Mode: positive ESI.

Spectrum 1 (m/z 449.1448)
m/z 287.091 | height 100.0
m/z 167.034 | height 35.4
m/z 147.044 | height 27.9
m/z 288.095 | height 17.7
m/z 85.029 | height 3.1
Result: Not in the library, but it fragments like naringenin-7-O-glucoside (O=C1CC(c2ccc(O)cc2)Oc2cc(OC3OC(CO)C(O)C(O)C3O)cc(O)c21) offset by +14.0157 = +CH2. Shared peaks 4, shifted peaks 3. Likely C22H24O10, observed as [M+H]+. Most simply one more CH2 (methylated form or homolog), position undetermined. The scaffold is a hypothesis. Eluted at 198 s.
Peak assignments: 85.029: C4H5O2+; 147.044: C9H7O2+; 167.034: C8H7O4+; 287.091: C16H15O5+

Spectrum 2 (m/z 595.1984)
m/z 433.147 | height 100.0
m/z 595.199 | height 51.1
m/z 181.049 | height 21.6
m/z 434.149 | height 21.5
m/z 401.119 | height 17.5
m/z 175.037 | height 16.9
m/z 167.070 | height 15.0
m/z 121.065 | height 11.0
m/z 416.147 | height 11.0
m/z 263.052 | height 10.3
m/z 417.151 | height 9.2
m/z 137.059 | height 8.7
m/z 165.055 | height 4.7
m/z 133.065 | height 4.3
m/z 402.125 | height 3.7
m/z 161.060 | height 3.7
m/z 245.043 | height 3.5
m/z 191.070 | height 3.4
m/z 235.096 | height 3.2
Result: C26H36NaO14+; most likely C26H36O14 as [M+Na]+. No structure assigned. Eluted at 188 s.
Peak assignments: 121.065: C8H9O+; 133.065: C9H9O+; 137.059: C8H9O2+; 165.055: C9H9O3+; 167.070: C9H11O3+; 175.037: C8H8NaO3+; 181.049: C9H9O4+; 263.052: C11H12NaO6+; 401.119: C19H22NaO8+; 417.151: C20H26NaO8+; 433.147: C20H26NaO9+; 595.199: precursor

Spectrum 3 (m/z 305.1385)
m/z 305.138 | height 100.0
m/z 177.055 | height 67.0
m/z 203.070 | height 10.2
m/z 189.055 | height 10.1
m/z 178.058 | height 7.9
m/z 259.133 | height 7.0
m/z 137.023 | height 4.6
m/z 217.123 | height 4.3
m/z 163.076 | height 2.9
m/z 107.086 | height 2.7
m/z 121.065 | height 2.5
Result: C17H21O5+; most likely C17H20O5 as [M+H]+. No structure assigned. Eluted at 195 s.
Possible structures for C17H20O5 [M+H]+ (probability): CC1(C(=O)O)CCCC2(C)c3cc(O)c(O)cc3C(=O)CC12 (in silico): 0.09; CC1(C(=O)O)CCCC2(C)c3ccc(O)c(O)c3C(=O)CC12 (in silico): 0.06; not listed: 0.85
Peak assignments: 107.086: C8H11+; 137.023: C7H5O3+; 163.076: C10H11O2+; 177.055: C10H9O3+; 189.055: C11H9O3+; 203.070: C12H11O3+; 217.123: C14H17O2+ loss of C3H4O3; 259.133: C16H19O3+ loss of CH2O2; 305.138: precursor

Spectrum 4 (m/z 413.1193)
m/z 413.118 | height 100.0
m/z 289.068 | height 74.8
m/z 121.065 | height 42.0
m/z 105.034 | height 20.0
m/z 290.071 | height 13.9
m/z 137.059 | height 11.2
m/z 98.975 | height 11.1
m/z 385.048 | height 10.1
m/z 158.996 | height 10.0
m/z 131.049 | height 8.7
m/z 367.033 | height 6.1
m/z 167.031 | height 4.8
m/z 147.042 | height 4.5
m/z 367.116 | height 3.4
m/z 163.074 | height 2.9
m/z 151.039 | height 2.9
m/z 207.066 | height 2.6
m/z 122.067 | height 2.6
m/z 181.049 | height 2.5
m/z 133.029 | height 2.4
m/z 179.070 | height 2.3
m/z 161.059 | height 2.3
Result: Composition C20H22NaO8+; not identified further. Eluted at 186 s.
Possible structures for C20H22O8 [M+Na]+ (probability): populin, O=C(OCC1OC(Oc2ccccc2CO)C(O)C(O)C1O)c1ccccc1: 0.10; not listed: 0.90
Peak assignments: 105.034: C7H5O+; 121.065: C8H9O+; 131.049: C9H7O+; 137.059: C8H9O2+; 147.042: C7H8NaO2+; 167.031: C6H8NaO4+; 289.068: C13H14NaO6+; 367.116: C19H20NaO6+ loss of CH2O2; 413.118: precursor

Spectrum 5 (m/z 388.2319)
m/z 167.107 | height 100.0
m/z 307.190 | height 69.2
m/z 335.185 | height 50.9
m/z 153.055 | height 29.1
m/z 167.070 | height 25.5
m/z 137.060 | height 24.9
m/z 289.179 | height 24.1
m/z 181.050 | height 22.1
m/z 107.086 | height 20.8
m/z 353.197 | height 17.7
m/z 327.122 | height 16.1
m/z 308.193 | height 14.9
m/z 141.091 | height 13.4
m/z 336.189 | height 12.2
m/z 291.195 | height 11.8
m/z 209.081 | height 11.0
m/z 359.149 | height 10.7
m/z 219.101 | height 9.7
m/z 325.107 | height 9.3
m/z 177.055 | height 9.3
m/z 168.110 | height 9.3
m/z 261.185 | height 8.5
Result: C19H34NO7+; most likely C19H30O7 as [M+NH4]+. No structure assigned. Eluted at 193 s.
Peak assignments: 107.086: C8H11+; 137.060: C8H9O2+; 141.091: C8H13O2+; 153.055: C8H9O3+; 167.070: C9H11O3+; 167.107: C10H15O2+; 177.055: C10H9O3+; 181.050: C9H9O4+; 209.081: C11H13O4+; 261.185: C17H25O2+; 289.179: C18H25O3+ loss of CH9NO4; 291.195: C18H27O3+ loss of CH7NO4; 307.190: C18H27O4+ loss of CH7NO3; 335.185: C19H27O5+ loss of 2 H2O + NH3; 353.197: C19H29O6+ loss of H2O + NH3

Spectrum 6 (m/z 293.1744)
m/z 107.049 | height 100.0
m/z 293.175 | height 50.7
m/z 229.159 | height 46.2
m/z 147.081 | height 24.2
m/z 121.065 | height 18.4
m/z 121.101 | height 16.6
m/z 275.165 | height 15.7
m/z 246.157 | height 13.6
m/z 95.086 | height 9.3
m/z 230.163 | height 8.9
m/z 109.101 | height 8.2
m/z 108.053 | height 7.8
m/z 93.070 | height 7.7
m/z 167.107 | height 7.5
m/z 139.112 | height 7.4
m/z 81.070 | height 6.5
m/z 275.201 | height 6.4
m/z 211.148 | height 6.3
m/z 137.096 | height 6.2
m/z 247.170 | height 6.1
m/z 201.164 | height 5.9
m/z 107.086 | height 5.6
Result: C17H25O4+; most likely C17H24O4 as [M+H]+. No structure assigned. Eluted at 196 s.
Possible structures for C17H24O4 [M+H]+ (probability): CC1(C(=O)O)CCCC2(C)C1CCC1=CC(=O)CCC12O: 0.33; Aquilarabietic acid K, CC1(C(=O)O)CCCC2(C)C3CCC(=O)CC3C(=O)CC12: 0.03; not listed: 0.64
Peak assignments: 81.070: C6H9+; 93.070: C7H9+; 95.086: C7H11+; 107.049: C7H7O+; 107.086: C8H11+; 109.101: C8H13+; 121.065: C8H9O+; 121.101: C9H13+; 137.096: C9H13O+; 139.112: C9H15O+; 147.081: C10H11O+; 167.107: C10H15O2+; 201.164: C15H21+ loss of C2H4O4; 211.148: C16H19+ loss of CH6O4; 229.159: C16H21O+ loss of CH2O2 + H2O; 247.170: C16H23O2+ loss of CH2O2; 275.165: C17H23O3+ loss of H2O; 293.175: precursor

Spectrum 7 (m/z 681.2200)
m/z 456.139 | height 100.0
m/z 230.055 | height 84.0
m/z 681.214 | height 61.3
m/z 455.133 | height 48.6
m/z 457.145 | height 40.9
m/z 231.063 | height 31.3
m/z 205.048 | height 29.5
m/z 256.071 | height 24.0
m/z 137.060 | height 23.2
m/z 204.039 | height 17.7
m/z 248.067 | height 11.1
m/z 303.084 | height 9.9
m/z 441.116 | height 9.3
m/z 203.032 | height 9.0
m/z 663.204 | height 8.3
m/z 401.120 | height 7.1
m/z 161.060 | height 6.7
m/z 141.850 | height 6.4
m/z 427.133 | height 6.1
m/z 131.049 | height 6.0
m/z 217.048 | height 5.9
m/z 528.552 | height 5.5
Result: C33H38NaO14+; most likely C33H38O14 as [M+Na]+. No structure assigned. Eluted at 200 s.
Peak assignments: 131.049: C9H7O+; 137.060: C8H9O2+; 161.060: C10H9O2+; 203.032: C9H8NaO4+; 204.039: C9H9NaO4+•; 205.048: C9H10NaO4+; 217.048: C10H10NaO4+; 230.055: C11H11NaO4+•; 231.063: C11H12NaO4+; 256.071: C13H13NaO4+•; 303.084: C14H16NaO6+; 401.120: C19H22NaO8+; 456.139: C22H25NaO9+•; 663.204: C33H36NaO13+ loss of H2O; 681.214: precursor

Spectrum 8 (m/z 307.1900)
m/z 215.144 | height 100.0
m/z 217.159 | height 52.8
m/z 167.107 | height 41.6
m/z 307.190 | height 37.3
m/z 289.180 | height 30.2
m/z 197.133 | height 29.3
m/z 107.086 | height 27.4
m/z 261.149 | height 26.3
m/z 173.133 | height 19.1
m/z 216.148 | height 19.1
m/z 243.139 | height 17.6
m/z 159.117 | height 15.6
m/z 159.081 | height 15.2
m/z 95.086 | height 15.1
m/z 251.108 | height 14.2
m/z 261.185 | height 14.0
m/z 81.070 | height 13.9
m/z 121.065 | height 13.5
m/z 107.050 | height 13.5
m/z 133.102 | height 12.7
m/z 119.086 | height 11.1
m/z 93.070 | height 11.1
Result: Composition C18H27O4+; not identified further. Eluted at 193 s.
Peak assignments: 81.070: C6H9+; 93.070: C7H9+; 95.086: C7H11+; 107.050: C7H7O+; 107.086: C8H11+; 119.086: C9H11+; 121.065: C8H9O+; 133.102: C10H13+; 159.081: C11H11O+; 159.117: C12H15+; 167.107: C10H15O2+; 173.133: C13H17+; 197.133: C15H17+; 215.144: C15H19O+ loss of C3H8O3; 217.159: C15H21O+ loss of C3H6O3; 243.139: C16H19O2+ loss of C2H8O2; 261.149: C16H21O3+ loss of C2H6O; 261.185: C17H25O2+ loss of CH2O2; 289.180: C18H25O3+ loss of H2O; 307.190: precursor

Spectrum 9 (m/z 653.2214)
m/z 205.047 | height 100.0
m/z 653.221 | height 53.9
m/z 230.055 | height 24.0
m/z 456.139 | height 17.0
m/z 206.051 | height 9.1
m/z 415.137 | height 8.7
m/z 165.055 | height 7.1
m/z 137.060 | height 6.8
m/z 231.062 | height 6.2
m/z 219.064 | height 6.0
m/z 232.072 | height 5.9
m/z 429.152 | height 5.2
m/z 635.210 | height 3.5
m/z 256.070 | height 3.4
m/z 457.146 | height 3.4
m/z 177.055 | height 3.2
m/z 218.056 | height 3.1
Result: C32H38NaO13+; most likely C32H38O13 as [M+Na]+. No structure assigned. Eluted at 193 s.
Peak assignments: 137.060: C8H9O2+; 165.055: C9H9O3+; 205.047: C9H10NaO4+; 230.055: C11H11NaO4+•; 231.062: C11H12NaO4+; 429.152: C21H26NaO8+; 456.139: C22H25NaO9+•; 653.221: precursor

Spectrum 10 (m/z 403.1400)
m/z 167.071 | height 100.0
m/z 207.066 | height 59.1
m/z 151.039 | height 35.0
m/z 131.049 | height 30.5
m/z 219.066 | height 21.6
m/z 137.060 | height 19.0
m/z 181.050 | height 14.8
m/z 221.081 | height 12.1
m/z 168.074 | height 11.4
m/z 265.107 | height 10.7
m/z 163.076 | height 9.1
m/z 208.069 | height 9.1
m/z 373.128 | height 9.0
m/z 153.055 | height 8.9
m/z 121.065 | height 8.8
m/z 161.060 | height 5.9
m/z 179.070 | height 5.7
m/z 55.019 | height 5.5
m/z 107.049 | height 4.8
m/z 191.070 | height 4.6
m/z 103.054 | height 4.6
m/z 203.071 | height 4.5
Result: Composition C21H23O8+; not identified further. Eluted at 192 s.
Peak assignments: 55.019: C3H3O+; 103.054: C8H7+; 107.049: C7H7O+; 121.065: C8H9O+; 131.049: C9H7O+; 137.060: C8H9O2+; 151.039: C8H7O3+; 153.055: C8H9O3+; 161.060: C10H9O2+; 163.076: C10H11O2+; 167.071: C9H11O3+; 179.070: C10H11O3+; 181.050: C9H9O4+; 191.070: C11H11O3+; 203.071: C12H11O3+; 207.066: C11H11O4+; 219.066: C12H11O4+; 221.081: C12H13O4+; 265.107: C14H17O5+; 373.128: C20H21O7+ loss of CH2O

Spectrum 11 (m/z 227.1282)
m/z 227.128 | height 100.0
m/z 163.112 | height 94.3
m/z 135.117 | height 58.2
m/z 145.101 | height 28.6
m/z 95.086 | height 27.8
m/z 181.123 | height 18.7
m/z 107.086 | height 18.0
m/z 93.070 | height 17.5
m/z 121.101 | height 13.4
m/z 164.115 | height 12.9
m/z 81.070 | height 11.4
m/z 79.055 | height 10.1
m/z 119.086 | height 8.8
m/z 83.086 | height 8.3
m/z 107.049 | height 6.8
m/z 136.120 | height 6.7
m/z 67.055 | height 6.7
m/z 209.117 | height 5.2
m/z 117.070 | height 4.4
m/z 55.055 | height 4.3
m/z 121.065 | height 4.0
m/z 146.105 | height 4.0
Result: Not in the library, but it fragments like Dodecanedioic acid (O=C(O)CCCCCCCCCCC(=O)O) offset by -4.0313 = -H4. 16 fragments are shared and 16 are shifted. Likely C12H18O4, observed as [M+H]+. The formula is firmer than the structure. Eluted at 201 s.
Peak assignments: 55.055: C4H7+; 67.055: C5H7+; 79.055: C6H7+; 81.070: C6H9+; 83.086: C6H11+; 93.070: C7H9+; 95.086: C7H11+; 107.049: C7H7O+; 107.086: C8H11+; 117.070: C9H9+; 119.086: C9H11+; 121.065: C8H9O+; 121.101: C9H13+; 135.117: C10H15+ loss of C2H4O4; 145.101: C11H13+ loss of CH6O4; 163.112: C11H15O+ loss of CH2O2 + H2O; 181.123: C11H17O2+ loss of CH2O2; 209.117: C12H17O3+ loss of H2O; 227.128: precursor

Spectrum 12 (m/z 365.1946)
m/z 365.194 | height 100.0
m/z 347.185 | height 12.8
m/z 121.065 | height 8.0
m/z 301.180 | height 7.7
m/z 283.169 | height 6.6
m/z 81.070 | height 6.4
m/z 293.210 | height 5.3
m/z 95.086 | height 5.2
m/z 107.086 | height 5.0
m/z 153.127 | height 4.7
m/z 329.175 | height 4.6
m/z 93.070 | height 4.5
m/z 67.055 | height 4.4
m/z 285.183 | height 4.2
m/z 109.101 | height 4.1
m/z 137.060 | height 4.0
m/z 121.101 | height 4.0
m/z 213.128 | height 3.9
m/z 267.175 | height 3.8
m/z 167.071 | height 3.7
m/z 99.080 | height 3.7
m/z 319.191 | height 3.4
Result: C20H29O6+; most likely C20H28O6 as [M+H]+. No structure assigned. Eluted at 197 s.
Peak assignments: 67.055: C5H7+; 81.070: C6H9+; 93.070: C7H9+; 95.086: C7H11+; 99.080: C6H11O+; 107.086: C8H11+; 109.101: C8H13+; 121.065: C8H9O+; 121.101: C9H13+; 137.060: C8H9O2+; 153.127: C10H17O+; 167.071: C9H11O3+; 213.128: C15H17O+; 267.175: C19H23O+ loss of CH6O5; 283.169: C19H23O2+ loss of CH6O4; 293.210: C18H29O3+ loss of C2O3; 301.180: C19H25O3+ loss of CH2O2 + H2O; 319.191: C19H27O4+ loss of CH2O2; 329.175: C20H25O4+ loss of 2 H2O; 347.185: C20H27O5+ loss of H2O; 365.194: precursor

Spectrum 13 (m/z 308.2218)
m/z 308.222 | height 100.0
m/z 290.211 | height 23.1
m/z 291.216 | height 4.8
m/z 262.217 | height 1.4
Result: C18H30NO3+; most likely C18H29NO3 as [M+H]+. No structure assigned. Eluted at 202 s.
Possible structures for C18H29NO3 [M+H]+ (probability): 1-hydroxy-12-(5-hydroxy-6-methylpyridin-2-yl)dodecan-6-one, Cc1nc(CCCCCCC(=O)CCCCCO)ccc1O: 0.06; 12-(4-hydroxyanilino)dodecanoic acid, O=C(O)CCCCCCCCCCCNc1ccc(O)cc1: 0.04; O=C(O)CC1(CN2CC3(CCCCC3)CC2=O)CCCCC1: 0.03; not listed: 0.87
Peak assignments: 262.217: C17H28NO+ loss of CH2O2; 290.211: C18H28NO2+ loss of H2O; 308.222: precursor

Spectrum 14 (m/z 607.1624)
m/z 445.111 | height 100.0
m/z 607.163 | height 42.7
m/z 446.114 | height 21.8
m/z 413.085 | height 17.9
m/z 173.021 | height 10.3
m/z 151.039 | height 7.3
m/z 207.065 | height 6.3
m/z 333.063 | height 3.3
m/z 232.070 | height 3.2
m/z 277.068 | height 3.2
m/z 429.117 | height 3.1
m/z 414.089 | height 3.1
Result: C26H32NaO15+; most likely C26H32O15 as [M+Na]+. No structure assigned. Eluted at 187 s.
Possible structures for C26H32O15 [M+Na]+ (probability): COC(=O)C1=COC(OC2OC(CO)C(O)C(O)C2O)C2C(CO)C(O)C(OC(=O)C=Cc3ccc(O)c(O)c3)C12: 0.06; COC(=O)C1=COC(OC2OC(OC)C(O)C(O)C2O)C2C(CO)C(O)C(OC(=O)C=Cc3ccc(O)c(O)c3)C12: 0.05; not listed: 0.89
Peak assignments: 151.039: C8H7O3+; 173.021: C8H6NaO3+; 207.065: C11H11O4+; 413.085: C19H18NaO9+; 445.111: C20H22NaO10+; 607.163: precursor

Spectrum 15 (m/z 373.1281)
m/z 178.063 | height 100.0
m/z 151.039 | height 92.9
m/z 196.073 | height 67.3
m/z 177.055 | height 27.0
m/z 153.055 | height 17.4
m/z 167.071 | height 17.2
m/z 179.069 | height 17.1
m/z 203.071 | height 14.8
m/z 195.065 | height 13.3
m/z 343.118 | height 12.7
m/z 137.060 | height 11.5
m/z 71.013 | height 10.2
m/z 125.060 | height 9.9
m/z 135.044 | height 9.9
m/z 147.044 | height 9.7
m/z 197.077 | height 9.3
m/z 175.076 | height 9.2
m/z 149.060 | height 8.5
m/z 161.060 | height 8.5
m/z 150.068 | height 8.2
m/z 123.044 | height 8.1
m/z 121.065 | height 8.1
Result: C20H21O7+; most likely C20H20O7 as [M+H]+. No structure assigned. Eluted at 194 s.
Possible structures for C20H20O7 [M+H]+ (probability): COc1cc(C(=O)C(CO)Oc2ccc(C=CC=O)cc2OC)ccc1O (in silico): 0.18; not listed: 0.82
Peak assignments: 71.013: C3H3O2+; 121.065: C8H9O+; 123.044: C7H7O2+; 125.060: C7H9O2+; 135.044: C8H7O2+; 137.060: C8H9O2+; 147.044: C9H7O2+; 149.060: C9H9O2+; 151.039: C8H7O3+; 153.055: C8H9O3+; 161.060: C10H9O2+; 167.071: C9H11O3+; 175.076: C11H11O2+; 177.055: C10H9O3+; 178.063: C10H10O3+•; 179.069: C10H11O3+; 195.065: C10H11O4+; 196.073: C10H12O4+•; 203.071: C12H11O3+; 343.118: C19H19O6+ loss of CH2O

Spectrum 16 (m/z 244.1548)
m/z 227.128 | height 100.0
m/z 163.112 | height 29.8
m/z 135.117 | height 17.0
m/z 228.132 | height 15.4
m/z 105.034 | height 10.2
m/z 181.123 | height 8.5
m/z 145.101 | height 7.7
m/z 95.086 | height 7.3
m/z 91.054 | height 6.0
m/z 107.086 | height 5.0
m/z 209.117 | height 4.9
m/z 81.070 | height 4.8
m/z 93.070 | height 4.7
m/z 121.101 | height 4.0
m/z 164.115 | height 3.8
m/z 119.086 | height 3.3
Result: C12H22NO4+; most likely C12H18O4 as [M+NH4]+. No structure assigned. Eluted at 202 s.
Peak assignments: 81.070: C6H9+; 91.054: C7H7+; 93.070: C7H9+; 95.086: C7H11+; 105.034: C7H5O+; 107.086: C8H11+; 121.101: C9H13+; 135.117: C10H15+; 145.101: C11H13+ loss of CH9NO4; 163.112: C11H15O+ loss of CH7NO3; 181.123: C11H17O2+ loss of CH5NO2; 209.117: C12H17O3+ loss of H2O + NH3; 227.128: C12H19O4+ loss of NH3

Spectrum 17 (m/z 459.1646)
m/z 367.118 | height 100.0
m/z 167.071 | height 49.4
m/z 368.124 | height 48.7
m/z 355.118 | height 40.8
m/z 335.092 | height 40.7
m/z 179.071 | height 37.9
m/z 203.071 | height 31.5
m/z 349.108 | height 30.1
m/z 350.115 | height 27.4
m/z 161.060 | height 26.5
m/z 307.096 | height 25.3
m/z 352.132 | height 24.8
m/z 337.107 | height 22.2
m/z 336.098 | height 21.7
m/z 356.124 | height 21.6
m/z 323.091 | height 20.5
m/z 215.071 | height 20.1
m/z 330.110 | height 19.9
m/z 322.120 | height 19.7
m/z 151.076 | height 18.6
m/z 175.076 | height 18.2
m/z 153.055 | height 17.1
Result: Composition C24H27O9+; not identified further. Eluted at 196 s.
Peak assignments: 151.076: C9H11O2+; 153.055: C8H9O3+; 161.060: C10H9O2+; 167.071: C9H11O3+; 175.076: C11H11O2+; 179.071: C10H11O3+; 203.071: C12H11O3+; 215.071: C13H11O3+; 307.096: C19H15O4+; 322.120: C20H18O4+•; 323.091: C19H15O5+; 330.110: C18H18O6+•; 336.098: C20H16O5+•; 337.107: C20H17O5+; 349.108: C21H17O5+; 350.115: C21H18O5+•; 352.132: C21H20O5+•; 355.118: C20H19O6+; 356.124: C20H20O6+•; 367.118: C21H19O6+ loss of C3H8O3

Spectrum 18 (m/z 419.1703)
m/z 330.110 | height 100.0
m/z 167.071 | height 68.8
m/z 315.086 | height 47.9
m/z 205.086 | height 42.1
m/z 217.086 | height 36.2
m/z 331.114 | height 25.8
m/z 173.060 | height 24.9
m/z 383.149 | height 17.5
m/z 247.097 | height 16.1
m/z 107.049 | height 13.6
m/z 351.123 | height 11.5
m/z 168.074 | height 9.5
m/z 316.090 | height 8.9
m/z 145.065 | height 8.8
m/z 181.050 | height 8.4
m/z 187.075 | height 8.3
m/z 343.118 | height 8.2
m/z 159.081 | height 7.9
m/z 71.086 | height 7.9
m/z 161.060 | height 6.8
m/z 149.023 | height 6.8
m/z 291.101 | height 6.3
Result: C22H26O8, [M+H]+: syringaresinol or an isomer (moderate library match). COc1cc(C2OCC3C(c4cc(OC)c(O)c(OC)c4)OCC23)cc(OC)c1O. Eluted at 197 s.
Peak assignments: 107.049: C7H7O+; 145.065: C10H9O+; 149.023: C8H5O3+; 167.071: C9H11O3+; 173.060: C11H9O2+; 181.050: C9H9O4+; 187.075: C12H11O2+; 205.086: C12H13O3+; 217.086: C13H13O3+; 247.097: C14H15O4+; 291.101: C19H15O3+; 315.086: C17H15O6+; 330.110: C18H18O6+•; 343.118: C19H19O6+ loss of C3H8O2; 351.123: C21H19O5+ loss of CH8O3

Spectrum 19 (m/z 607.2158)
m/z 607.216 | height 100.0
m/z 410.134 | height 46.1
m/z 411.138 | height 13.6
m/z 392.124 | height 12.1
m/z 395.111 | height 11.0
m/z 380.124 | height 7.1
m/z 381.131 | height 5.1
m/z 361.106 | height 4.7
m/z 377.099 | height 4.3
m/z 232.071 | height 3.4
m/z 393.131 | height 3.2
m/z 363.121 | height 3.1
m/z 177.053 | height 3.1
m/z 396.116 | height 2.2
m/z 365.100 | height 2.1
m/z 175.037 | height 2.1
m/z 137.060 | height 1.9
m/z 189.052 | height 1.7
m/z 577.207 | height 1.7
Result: C31H36NaO11+; most likely C31H36O11 as [M+Na]+. No structure assigned. Eluted at 194 s.
Possible structures for C31H36O11 [M+Na]+ (probability): buddlenol B, COc1cc(C(O)C(CO)Oc2c(OC)cc(C3Oc4c(OC)cc(C=CCO)cc4C3CO)cc2OC)ccc1O: 0.47; not listed: 0.53
Peak assignments: 137.060: C8H9O2+; 175.037: C8H8NaO3+; 177.053: C8H10NaO3+; 377.099: C20H18NaO6+; 381.131: C20H22NaO6+; 393.131: C21H22NaO6+; 607.216: precursor

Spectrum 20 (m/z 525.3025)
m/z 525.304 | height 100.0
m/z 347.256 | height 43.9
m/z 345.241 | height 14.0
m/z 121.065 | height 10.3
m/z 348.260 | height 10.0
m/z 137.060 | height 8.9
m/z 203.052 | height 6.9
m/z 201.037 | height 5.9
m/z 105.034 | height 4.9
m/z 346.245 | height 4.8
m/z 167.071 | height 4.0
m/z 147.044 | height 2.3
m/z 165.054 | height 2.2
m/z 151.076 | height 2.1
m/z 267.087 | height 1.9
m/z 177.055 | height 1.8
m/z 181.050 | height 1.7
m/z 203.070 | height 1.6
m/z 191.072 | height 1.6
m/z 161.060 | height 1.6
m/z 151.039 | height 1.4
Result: C26H46NaO9+; most likely C26H46O9 as [M+Na]+. No structure assigned. Eluted at 186 s.
Peak assignments: 105.034: C7H5O+; 121.065: C8H9O+; 137.060: C8H9O2+; 147.044: C9H7O2+; 151.076: C9H11O2+; 165.054: C9H9O3+; 167.071: C9H11O3+; 177.055: C10H9O3+; 201.037: C6H10NaO6+; 203.052: C6H12NaO6+; 267.087: C13H15O6+; 345.241: C20H34NaO3+; 347.256: C20H36NaO3+; 525.304: precursor

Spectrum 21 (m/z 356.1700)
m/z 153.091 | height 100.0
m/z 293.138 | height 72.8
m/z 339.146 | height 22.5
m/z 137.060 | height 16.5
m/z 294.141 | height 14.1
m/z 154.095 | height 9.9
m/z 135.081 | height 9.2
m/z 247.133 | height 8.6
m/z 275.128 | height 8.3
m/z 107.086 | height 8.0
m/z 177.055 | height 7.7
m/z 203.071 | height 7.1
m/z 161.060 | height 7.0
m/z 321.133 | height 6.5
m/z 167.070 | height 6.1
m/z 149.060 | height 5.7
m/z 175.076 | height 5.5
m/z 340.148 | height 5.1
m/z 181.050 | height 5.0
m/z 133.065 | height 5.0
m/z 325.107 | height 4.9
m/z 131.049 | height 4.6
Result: C17H26NO7+; most likely C17H22O7 as [M+NH4]+. No structure assigned. Eluted at 185 s.
Peak assignments: 107.086: C8H11+; 131.049: C9H7O+; 133.065: C9H9O+; 135.081: C9H11O+; 137.060: C8H9O2+; 149.060: C9H9O2+; 153.091: C9H13O2+; 161.060: C10H9O2+; 167.070: C9H11O3+; 175.076: C11H11O2+; 177.055: C10H9O3+; 181.050: C9H9O4+; 247.133: C15H19O3+; 275.128: C16H19O4+ loss of CH7NO3; 293.138: C16H21O5+ loss of CH5NO2; 321.133: C17H21O6+ loss of H2O + NH3; 339.146: C17H23O7+ loss of NH3

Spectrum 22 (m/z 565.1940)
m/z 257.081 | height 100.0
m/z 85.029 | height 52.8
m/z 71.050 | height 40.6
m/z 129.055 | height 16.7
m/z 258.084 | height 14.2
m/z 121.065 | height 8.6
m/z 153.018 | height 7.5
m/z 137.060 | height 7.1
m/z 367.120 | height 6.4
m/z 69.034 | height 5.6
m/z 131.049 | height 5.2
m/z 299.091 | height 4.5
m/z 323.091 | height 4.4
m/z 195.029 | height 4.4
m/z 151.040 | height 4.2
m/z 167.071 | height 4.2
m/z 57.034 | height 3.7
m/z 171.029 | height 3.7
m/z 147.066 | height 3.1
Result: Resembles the [M+H]+ spectrum of Naringenin-7-O-rutinoside (CC1OC(OCC2OC(Oc3cc(O)c4c(c3)OC(c3ccc(O)cc3)CC4=O)C(O)C(O)C2O)C(O)C(O)C1O, m/z 581.1865); the precursor differs by -O. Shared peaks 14, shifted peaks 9. Likely C27H32O13, observed as [M+H]+. Probably one oxygen fewer (a deoxy form); the site is not known. Treat the relationship as a lead only. Eluted at 190 s.
Peak assignments: 57.034: C3H5O+; 69.034: C4H5O+; 71.050: C4H7O+; 85.029: C4H5O2+; 129.055: C6H9O3+; 131.049: C9H7O+; 147.066: C6H11O4+; 151.040: C8H7O3+; 153.018: C7H5O4+; 171.029: C7H7O5+; 195.029: C9H7O5+; 257.081: C15H13O4+; 299.091: C17H15O5+; 323.091: C19H15O5+; 367.120: C21H19O6+

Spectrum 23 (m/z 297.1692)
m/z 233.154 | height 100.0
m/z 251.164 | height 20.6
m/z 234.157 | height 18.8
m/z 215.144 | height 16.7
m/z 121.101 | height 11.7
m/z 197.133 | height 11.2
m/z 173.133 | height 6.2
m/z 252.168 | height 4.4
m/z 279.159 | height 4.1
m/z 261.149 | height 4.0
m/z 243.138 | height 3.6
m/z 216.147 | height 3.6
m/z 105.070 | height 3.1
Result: C16H25O5+; most likely C16H24O5 as [M+H]+. No structure assigned. Eluted at 195 s.
Peak assignments: 121.101: C9H13+; 173.133: C13H17+; 197.133: C15H17+; 215.144: C15H19O+ loss of CH6O4; 233.154: C15H21O2+ loss of CH2O2 + H2O; 251.164: C15H23O3+ loss of CH2O2; 279.159: C16H23O4+ loss of H2O

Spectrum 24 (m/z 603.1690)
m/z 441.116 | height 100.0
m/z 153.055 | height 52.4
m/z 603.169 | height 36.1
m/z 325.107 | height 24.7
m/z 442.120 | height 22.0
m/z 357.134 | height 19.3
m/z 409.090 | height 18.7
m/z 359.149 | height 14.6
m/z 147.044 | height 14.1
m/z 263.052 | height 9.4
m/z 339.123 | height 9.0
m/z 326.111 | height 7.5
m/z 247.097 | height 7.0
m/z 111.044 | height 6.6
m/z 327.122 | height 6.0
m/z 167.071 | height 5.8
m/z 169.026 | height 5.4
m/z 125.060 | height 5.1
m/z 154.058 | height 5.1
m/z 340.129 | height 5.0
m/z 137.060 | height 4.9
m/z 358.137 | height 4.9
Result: C27H32NaO14+; most likely C27H32O14 as [M+Na]+. No structure assigned. Eluted at 199 s.
Peak assignments: 111.044: C6H7O2+; 125.060: C7H9O2+; 137.060: C8H9O2+; 147.044: C9H7O2+; 153.055: C8H9O3+; 167.071: C9H11O3+; 169.026: C9H6NaO2+; 247.097: C14H15O4+; 263.052: C11H12NaO6+; 339.123: C20H19O5+; 357.134: C20H21O6+; 359.149: C20H23O6+; 409.090: C20H18NaO8+; 441.116: C21H22NaO9+; 603.169: precursor

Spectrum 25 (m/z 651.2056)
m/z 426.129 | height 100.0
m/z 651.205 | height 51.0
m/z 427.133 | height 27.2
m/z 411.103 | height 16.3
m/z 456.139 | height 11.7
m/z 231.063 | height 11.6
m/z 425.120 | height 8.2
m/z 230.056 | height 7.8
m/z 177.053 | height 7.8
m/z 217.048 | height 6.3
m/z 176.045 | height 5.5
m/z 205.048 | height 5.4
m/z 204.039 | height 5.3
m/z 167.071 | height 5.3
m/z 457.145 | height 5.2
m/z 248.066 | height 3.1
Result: C32H36NaO13+; most likely C32H36O13 as [M+Na]+. No structure assigned. Eluted at 201 s.
Peak assignments: 167.071: C9H11O3+; 177.053: C8H10NaO3+; 205.048: C9H10NaO4+; 217.048: C10H10NaO4+; 231.063: C11H12NaO4+; 411.103: C20H20NaO8+; 425.120: C21H22NaO8+; 651.205: precursor

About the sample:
Acquired on: Q Exactive
Preparation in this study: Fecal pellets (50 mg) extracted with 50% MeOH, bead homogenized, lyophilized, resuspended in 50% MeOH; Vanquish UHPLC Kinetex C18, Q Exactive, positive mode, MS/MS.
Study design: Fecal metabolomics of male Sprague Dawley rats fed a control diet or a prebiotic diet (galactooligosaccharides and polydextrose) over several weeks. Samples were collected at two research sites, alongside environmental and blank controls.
Run type: medium control
Material: bedding
Title: ONR RatStudy
Repository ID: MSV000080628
